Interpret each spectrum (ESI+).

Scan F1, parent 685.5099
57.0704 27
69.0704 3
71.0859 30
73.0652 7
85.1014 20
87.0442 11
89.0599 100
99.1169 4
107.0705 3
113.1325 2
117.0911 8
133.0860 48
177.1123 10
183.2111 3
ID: Ion formula C35H73O12+; adduct and structure open. Likely class: Organooxygen compounds. Confidence 0.99. Elutes at 360 s.
Annotated peaks: 57.0704 C4H9+; 71.0859 C5H11+; 73.0652 C4H9O+; 85.1014 C6H13+; 87.0442 C4H7O2+; 89.0599 C4H9O2+; 99.1169 C7H15+; 117.0911 C6H13O2+; 133.0860 C6H13O3+; 177.1123 C8H17O4+

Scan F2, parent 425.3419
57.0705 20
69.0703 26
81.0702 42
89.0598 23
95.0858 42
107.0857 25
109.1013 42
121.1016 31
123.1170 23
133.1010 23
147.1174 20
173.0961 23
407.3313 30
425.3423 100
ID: Ion formula C29H45O2+; adduct and structure open. Confidence 1.00. Elutes at 374 s.
Annotated peaks: 57.0705 C4H9+; 69.0703 C5H9+; 81.0702 C6H9+; 95.0858 C7H11+; 107.0857 C8H11+; 109.1013 C8H13+; 121.1016 C9H13+; 123.1170 C9H15+; 133.1010 C10H13+; 147.1174 C11H15+; 173.0961 C12H13O+; 407.3313 C29H43O+ loss of H2O; 425.3423 precursor

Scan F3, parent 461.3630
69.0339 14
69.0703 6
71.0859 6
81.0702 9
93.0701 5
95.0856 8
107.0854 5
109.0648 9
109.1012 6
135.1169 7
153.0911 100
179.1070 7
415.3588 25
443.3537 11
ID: Ion formula C29H49O4+; adduct and structure open. Confidence 0.99. Elutes at 375 s.
Annotated peaks: 69.0339 C4H5O+; 69.0703 C5H9+; 71.0859 C5H11+; 81.0702 C6H9+; 93.0701 C7H9+; 95.0856 C7H11+; 107.0854 C8H11+; 109.0648 C7H9O+; 109.1012 C8H13+; 135.1169 C10H15+; 153.0911 C9H13O2+; 179.1070 C11H15O2+; 415.3588 C28H47O2+ loss of CH2O2; 443.3537 C29H47O3+ loss of H2O

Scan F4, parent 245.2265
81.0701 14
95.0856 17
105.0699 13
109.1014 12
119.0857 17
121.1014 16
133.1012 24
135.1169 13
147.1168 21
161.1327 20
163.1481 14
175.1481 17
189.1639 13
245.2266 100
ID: Ion formula C18H29+; adduct and structure open. Confidence 1.00. Elutes at 387 s.
Annotated peaks: 81.0701 C6H9+; 95.0856 C7H11+; 105.0699 C8H9+; 109.1014 C8H13+; 119.0857 C9H11+; 121.1014 C9H13+; 133.1012 C10H13+; 135.1169 C10H15+; 147.1168 C11H15+ loss of C7H14; 161.1327 C12H17+ loss of C6H12; 163.1481 C12H19+ loss of C6H10; 175.1481 C13H19+ loss of C5H10; 189.1639 C14H21+ loss of C4H8; 245.2266 precursor

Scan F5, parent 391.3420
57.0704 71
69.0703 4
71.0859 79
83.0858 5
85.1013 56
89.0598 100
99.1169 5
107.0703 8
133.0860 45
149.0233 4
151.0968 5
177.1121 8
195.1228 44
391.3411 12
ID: Ion formula C22H47O5+; adduct and structure open. Likely class: Organooxygen compounds. Confidence 1.00. Elutes at 365 s.
Annotated peaks: 57.0704 C4H9+; 69.0703 C5H9+; 71.0859 C5H11+; 83.0858 C6H11+; 85.1013 C6H13+; 99.1169 C7H15+; 107.0703 C4H11O3+; 151.0968 C6H15O4+; 195.1228 C8H19O5+; 391.3411 precursor

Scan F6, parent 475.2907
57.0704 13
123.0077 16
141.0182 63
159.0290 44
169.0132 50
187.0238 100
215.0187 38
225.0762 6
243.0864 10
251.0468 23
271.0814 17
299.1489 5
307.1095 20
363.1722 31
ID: Likely formula C24H42O9 ([M+H]+, ion C24H43O9+). Confidence 0.93. Elutes at 366 s.
Annotated peaks: 57.0704 C4H9+; 141.0182 C6H5O4+; 159.0290 C6H7O5+; 169.0132 C7H5O5+; 187.0238 C7H7O6+; 215.0187 C8H7O7+; 225.0762 C11H13O5+; 243.0864 C11H15O6+; 299.1489 C15H23O6+

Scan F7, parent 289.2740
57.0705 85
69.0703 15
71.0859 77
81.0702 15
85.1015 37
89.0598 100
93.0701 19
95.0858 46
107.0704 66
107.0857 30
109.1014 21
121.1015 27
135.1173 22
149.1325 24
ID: Likely formula C17H36O3 ([M+H]+, ion C17H37O3+). Confidence 0.98. Elutes at 374 s.
Ranked candidates for C17H36O3 [M+H]+: 2-(2-tridecoxyethoxy)ethanol, CCCCCCCCCCCCCOCCOCCO, p=0.30; 2-[2-(11-methyldodecoxy)ethoxy]ethanol, CC(C)CCCCCCCCCCOCCOCCO, p=0.04; something else, p=0.66
Annotated peaks: 57.0705 C4H9+; 69.0703 C5H9+; 71.0859 C5H11+; 81.0702 C6H9+; 85.1015 C6H13+; 93.0701 C7H9+; 95.0858 C7H11+; 107.0704 C4H11O3+; 107.0857 C8H11+; 109.1014 C8H13+; 121.1015 C9H13+; 135.1173 C10H15+; 149.1325 C11H17+

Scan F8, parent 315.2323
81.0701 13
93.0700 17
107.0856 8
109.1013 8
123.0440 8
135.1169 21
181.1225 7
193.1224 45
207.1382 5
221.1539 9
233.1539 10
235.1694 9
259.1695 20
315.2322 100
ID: Likely formula C21H30O2 ([M+H]+, ion C21H31O2+). Confidence 0.94. Elutes at 376 s.
Ranked candidates for C21H30O2 [M+H]+: delta9-Tetrahydrocannabinol, CCCCCc1cc(O)c2c(c1)OC(C)(C)C1CCC(C)=CC21, p=0.21; Cannabidiol, C=C(C)C1CCC(C)=CC1c1c(O)cc(CCCCC)cc1O, p=0.19; Isotetrahydrocannabinol, C=C(C)C1CCC2(C)CC1c1c(O)cc(CCCCC)cc1O2, p=0.04; C=C(C)C1CCC=C(C)C1c1c(O)cc(CCCCC)cc1O, p=0.04; CC=CC1CCC(C)=CC1c1c(O)cc(CCCCC)cc1O, p=0.04; something else, p=0.48
Annotated peaks: 81.0701 C6H9+; 93.0700 C7H9+; 107.0856 C8H11+; 109.1013 C8H13+; 123.0440 C7H7O2+; 135.1169 C10H15+; 181.1225 C11H17O2+; 193.1224 C12H17O2+; 207.1382 C13H19O2+; 221.1539 C14H21O2+ loss of C7H10; 233.1539 C15H21O2+ loss of C6H10; 235.1694 C15H23O2+ loss of C6H8; 259.1695 C17H23O2+ loss of C4H8; 315.2322 precursor

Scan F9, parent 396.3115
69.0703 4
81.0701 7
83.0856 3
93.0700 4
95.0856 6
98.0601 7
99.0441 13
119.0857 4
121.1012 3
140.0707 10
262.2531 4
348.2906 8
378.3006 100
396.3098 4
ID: Ion formula C23H42NO4+; adduct and structure open. Confidence 0.97. Elutes at 384 s.
Annotated peaks: 69.0703 C5H9+; 81.0701 C6H9+; 95.0856 C7H11+; 98.0601 C5H8NO+; 99.0441 C5H7O2+; 140.0707 C7H10NO2+; 348.2906 C22H38NO2+ loss of CH4O2; 378.3006 C23H40NO3+ loss of H2O; 396.3098 precursor

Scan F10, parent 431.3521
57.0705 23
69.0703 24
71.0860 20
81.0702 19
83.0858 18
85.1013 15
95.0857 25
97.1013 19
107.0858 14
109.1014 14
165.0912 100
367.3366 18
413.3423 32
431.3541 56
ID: Ion formula C28H47O3+; adduct and structure open. Confidence 0.98. Elutes at 371 s.
Annotated peaks: 57.0705 C4H9+; 69.0703 C5H9+; 71.0860 C5H11+; 81.0702 C6H9+; 83.0858 C6H11+; 85.1013 C6H13+; 95.0857 C7H11+; 97.1013 C7H13+; 107.0858 C8H11+; 109.1014 C8H13+; 165.0912 C10H13O2+; 367.3366 C27H43+ loss of CH2O2 + H2O; 413.3423 C28H45O2+ loss of H2O; 431.3541 precursor

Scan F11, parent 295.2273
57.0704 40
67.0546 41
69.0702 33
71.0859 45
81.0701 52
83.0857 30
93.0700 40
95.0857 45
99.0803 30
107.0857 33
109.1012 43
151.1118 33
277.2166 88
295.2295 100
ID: C18H30O3, seen as [M+H]+: FA 18:3;O. (fatty acid). Elutes at 388 s.
Annotated peaks: 57.0704 C4H9+; 67.0546 C5H7+; 69.0702 C5H9+; 71.0859 C5H11+; 81.0701 C6H9+; 83.0857 C6H11+; 93.0700 C7H9+; 95.0857 C7H11+; 99.0803 C6H11O+; 107.0857 C8H11+; 109.1012 C8H13+; 151.1118 C10H15O+; 277.2166 C18H29O2+ loss of H2O; 295.2295 precursor

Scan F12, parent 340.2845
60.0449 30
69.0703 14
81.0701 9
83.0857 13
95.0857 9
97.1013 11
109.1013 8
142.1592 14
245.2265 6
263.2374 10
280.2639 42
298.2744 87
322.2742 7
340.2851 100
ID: Likely formula C20H37NO3 ([M+H]+, ion C20H38NO3+). Likely class: Fatty Acyls. Confidence 0.80. Elutes at 359 s.
Annotated peaks: 60.0449 C2H6NO+; 69.0703 C5H9+; 81.0701 C6H9+; 83.0857 C6H11+; 95.0857 C7H11+; 97.1013 C7H13+; 109.1013 C8H13+; 142.1592 C9H20N+; 245.2265 C18H29+ loss of C2H9NO3; 263.2374 C18H31O+ loss of C2H7NO2; 280.2639 C18H34NO+ loss of C2H4O2; 298.2744 C18H36NO2+ loss of C2H2O; 322.2742 C20H36NO2+ loss of H2O; 340.2851 precursor

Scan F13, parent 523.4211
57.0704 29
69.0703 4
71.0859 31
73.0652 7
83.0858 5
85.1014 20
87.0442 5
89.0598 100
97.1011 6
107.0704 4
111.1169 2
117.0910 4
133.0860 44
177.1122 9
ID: Ion formula C28H59O8+; adduct and structure open. Likely class: Organooxygen compounds. Confidence 0.99. Elutes at 385 s.
Annotated peaks: 57.0704 C4H9+; 71.0859 C5H11+; 73.0652 C4H9O+; 83.0858 C6H11+; 85.1014 C6H13+; 87.0442 C4H7O2+; 97.1011 C7H13+

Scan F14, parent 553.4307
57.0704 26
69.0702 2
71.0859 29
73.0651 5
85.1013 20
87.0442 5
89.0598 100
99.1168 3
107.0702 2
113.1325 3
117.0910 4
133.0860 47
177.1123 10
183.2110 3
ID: Ion formula C29H61O9+; adduct and structure open. Likely class: Organooxygen compounds. Confidence 0.99. Elutes at 363 s.
Annotated peaks: 57.0704 C4H9+; 71.0859 C5H11+; 73.0651 C4H9O+; 85.1013 C6H13+; 87.0442 C4H7O2+; 89.0598 C4H9O2+; 133.0860 C6H13O3+; 177.1123 C8H17O4+

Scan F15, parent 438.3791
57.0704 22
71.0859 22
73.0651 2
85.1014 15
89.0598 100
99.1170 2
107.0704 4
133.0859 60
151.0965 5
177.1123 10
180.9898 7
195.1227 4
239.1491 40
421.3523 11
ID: Likely formula C23H48O6 ([M+NH4]+, ion C23H52NO6+). Likely class: Organooxygen compounds. Confidence 0.90. Elutes at 370 s.
Ranked candidates for C23H48O6 [M+NH4]+: 2-[2-[2-[2-(2-tridecoxyethoxy)ethoxy]ethoxy]ethoxy]ethanol, CCCCCCCCCCCCCOCCOCCOCCOCCOCCO, p=0.30; CCCCCCCCCCCC(C)OCCOCCOCCOCCOCCO (in silico), p=0.07; something else, p=0.63
Annotated peaks: 57.0704 C4H9+; 71.0859 C5H11+; 85.1014 C6H13+; 151.0965 C6H15O4+; 195.1227 C8H19O5+; 239.1491 C10H23O6+; 421.3523 C23H49O6+ loss of NH3

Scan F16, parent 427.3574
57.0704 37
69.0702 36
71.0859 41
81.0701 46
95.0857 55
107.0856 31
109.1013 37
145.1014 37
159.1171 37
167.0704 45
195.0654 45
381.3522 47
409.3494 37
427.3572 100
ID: Ion formula C29H47O2+; adduct and structure open. Confidence 0.99. Elutes at 368 s.
Annotated peaks: 57.0704 C4H9+; 69.0702 C5H9+; 71.0859 C5H11+; 81.0701 C6H9+; 95.0857 C7H11+; 107.0856 C8H11+; 109.1013 C8H13+; 145.1014 C11H13+; 159.1171 C12H15+; 381.3522 C28H45+ loss of CH2O2; 427.3572 precursor

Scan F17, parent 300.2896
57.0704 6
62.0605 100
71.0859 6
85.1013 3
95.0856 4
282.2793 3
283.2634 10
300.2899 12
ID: [M+H]+ of Palmitoylethanolamide (C18H37NO2); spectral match. C(=O)(CCCCCCCCCCCCCCC)NCCO Chain, branch and double-bond positions are not determined. Elutes at 361 s.
Annotated peaks: 57.0704 C4H9+; 62.0605 C2H8NO+; 71.0859 C5H11+; 85.1013 C6H13+; 95.0856 C7H11+; 282.2793 C18H36NO+ loss of H2O; 283.2634 C18H35O2+ loss of NH3; 300.2899 precursor

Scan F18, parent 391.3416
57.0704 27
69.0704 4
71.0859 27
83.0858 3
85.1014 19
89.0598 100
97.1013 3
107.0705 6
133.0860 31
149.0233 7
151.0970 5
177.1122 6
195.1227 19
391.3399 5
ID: Ion formula C22H47O5+; adduct and structure open. Likely class: Organooxygen compounds. Confidence 1.00. Elutes at 387 s.
Annotated peaks: 57.0704 C4H9+; 71.0859 C5H11+; 85.1014 C6H13+; 107.0705 C4H11O3+; 151.0970 C6H15O4+; 195.1227 C8H19O5+; 391.3399 precursor

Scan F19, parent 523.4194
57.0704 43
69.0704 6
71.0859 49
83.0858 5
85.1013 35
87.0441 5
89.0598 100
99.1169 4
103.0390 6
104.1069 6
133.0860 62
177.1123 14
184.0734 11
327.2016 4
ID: Likely formula C28H58O8 ([M+H]+, ion C28H59O8+). Confidence 0.98. Elutes at 364 s.
Ranked candidates for C28H58O8 [M+H]+: CCCCCCCCCCCCCCOCCOCCOCCOCCOCCOCCOCCO, p=0.48; CCCCCCCCCCCC(C)COCCOCCOCCOCCOCCOCCOCCO (in silico), p=0.03; something else, p=0.49
Annotated peaks: 57.0704 C4H9+; 69.0704 C5H9+; 71.0859 C5H11+; 83.0858 C6H11+; 85.1013 C6H13+; 87.0441 C4H7O2+; 103.0390 C4H7O3+; 184.0734 C9H12O4+•; 327.2016 C14H31O8+

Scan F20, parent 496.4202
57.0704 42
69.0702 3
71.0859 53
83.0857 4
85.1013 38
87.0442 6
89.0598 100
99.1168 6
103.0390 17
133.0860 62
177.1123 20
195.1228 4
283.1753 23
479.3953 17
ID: Likely formula C26H54O7 ([M+NH4]+, ion C26H58NO7+). Likely class: Organooxygen compounds. Confidence 0.99. Elutes at 362 s.
Ranked candidates for C26H54O7 [M+NH4]+: 3,6,9,12,15,18-Hexaoxadotriacontan-1-ol, CCCCCCCCCCCCCCOCCOCCOCCOCCOCCOCCO, p=0.48; something else, p=0.52
Annotated peaks: 57.0704 C4H9+; 71.0859 C5H11+; 83.0857 C6H11+; 85.1013 C6H13+; 87.0442 C4H7O2+; 99.1168 C7H15+; 103.0390 C4H7O3+; 195.1228 C8H19O5+; 283.1753 C12H27O7+; 479.3953 C26H55O7+ loss of NH3

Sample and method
Sample origin: Homo sapiens
Mass spectrometer: Q Exactive
Preparation in this study: Dry swabs extracted with ethanol-water or methanol-water, with sulfa drug internal standards; reverse-phase C18 LC-MS on Q Exactive, positive electrospray.
This injection: material: saliva swab; clinical group: Staphylococcus aureus device infection; method: C18 reverse phase, positive ESI, Q Exactive; treatment: bacteriophage therapy with antibiotics; extract: methanol-water (4:1); time: day 15
Dataset: Bacteriophage
